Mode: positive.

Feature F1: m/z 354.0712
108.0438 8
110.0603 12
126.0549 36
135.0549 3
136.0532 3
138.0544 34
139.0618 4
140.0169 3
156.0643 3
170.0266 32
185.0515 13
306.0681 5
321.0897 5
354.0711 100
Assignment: Fragments: 185.0515 C8H7F2N2O+, 140.0169 C3H7FNO2S+, 138.0544 C7H8NO2+, 108.0438 C6H6NO+. Level 3: C15H13F2N3O3S | [M+H]+ | 4'-O-Demethyl pantoprazole sulfide or isomer | COc1c(CSc2nc3ccc(OC(F)F)cc3[nH]2)[nH]ccc1=O. Retention time: 2.8 min.

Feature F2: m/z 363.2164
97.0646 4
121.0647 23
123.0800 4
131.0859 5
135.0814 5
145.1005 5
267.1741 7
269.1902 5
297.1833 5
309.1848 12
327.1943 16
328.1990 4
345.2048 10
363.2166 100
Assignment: The precursor loses H4O2 (two waters) to 327.1943. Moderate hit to Hydrocortisone, CC12CCC(=O)C=C1CCC1C2C(O)CC2(C)C1CCC2(O)C(=O)CO; C21H30O5 as [M+H]+. The formula is firmer than the structure. Class: Steroids and steroid derivatives. Retention time: 2.8 min.

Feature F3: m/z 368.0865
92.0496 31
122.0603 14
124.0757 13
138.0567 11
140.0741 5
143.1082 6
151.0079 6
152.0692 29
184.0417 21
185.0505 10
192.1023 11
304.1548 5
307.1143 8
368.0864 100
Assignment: C16H15F2N3O3S, seen as [M+H]+; assigned to Pantoprazole sulfide, COc1ccnc(CSc2nc3ccc(OC(F)F)cc3[nH]2)c1OC. Likely class: Benzimidazoles. Retention time: 2.9 min.
Structure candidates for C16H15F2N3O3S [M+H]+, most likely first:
  93% Pantoprazole sulfide, COc1ccnc(CSc2nc3ccc(OC(F)F)cc3[nH]2)c1OC
  7% not listed

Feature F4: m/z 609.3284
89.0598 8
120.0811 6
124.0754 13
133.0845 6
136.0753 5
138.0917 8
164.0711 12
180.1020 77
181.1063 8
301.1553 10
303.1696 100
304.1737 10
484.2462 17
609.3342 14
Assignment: C33H45N4O7+; most likely C33H44N4O7 as [M+H]+. No structure assigned. Likely class: Tetrapyrroles and derivatives. Retention time: 2.9 min.
Structure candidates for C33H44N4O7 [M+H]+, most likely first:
  30% CCC1=C(C)C(Cc2[nH]c(Cc3[nH]c(CC4NC(=O)C(C)=C4CCO)c(C)c3CCC(=O)O)c(CCC(=O)O)c2C)NC1=O
  5% CC=C1C(=O)NC(Cc2[nH]c(Cc3[nH]c(=CC4NC(=O)C(C)C4CC)c(=CO)c3CCC(=O)O)c(CCC(=O)O)c2C)C1C
  65% not listed

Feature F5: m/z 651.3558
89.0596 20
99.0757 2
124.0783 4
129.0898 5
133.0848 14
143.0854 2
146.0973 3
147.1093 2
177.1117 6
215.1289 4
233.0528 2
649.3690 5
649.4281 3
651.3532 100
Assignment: C29H56NaO14+; most likely C29H56O14 as [M+Na]+. No structure assigned. Another ion of the same compound would help confirm this. Retention time: 2.8 min.

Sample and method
Source: Homo sapiens
Acquired on: maXis
Method: RP C18 LC-MS/MS positive, maXis qTOF
Material: feces (swab extract)
Extract: 90% ethanol
Title: AMG 500 antibiotics 09222016
Tags: Fecal, American Gut, antibiotic
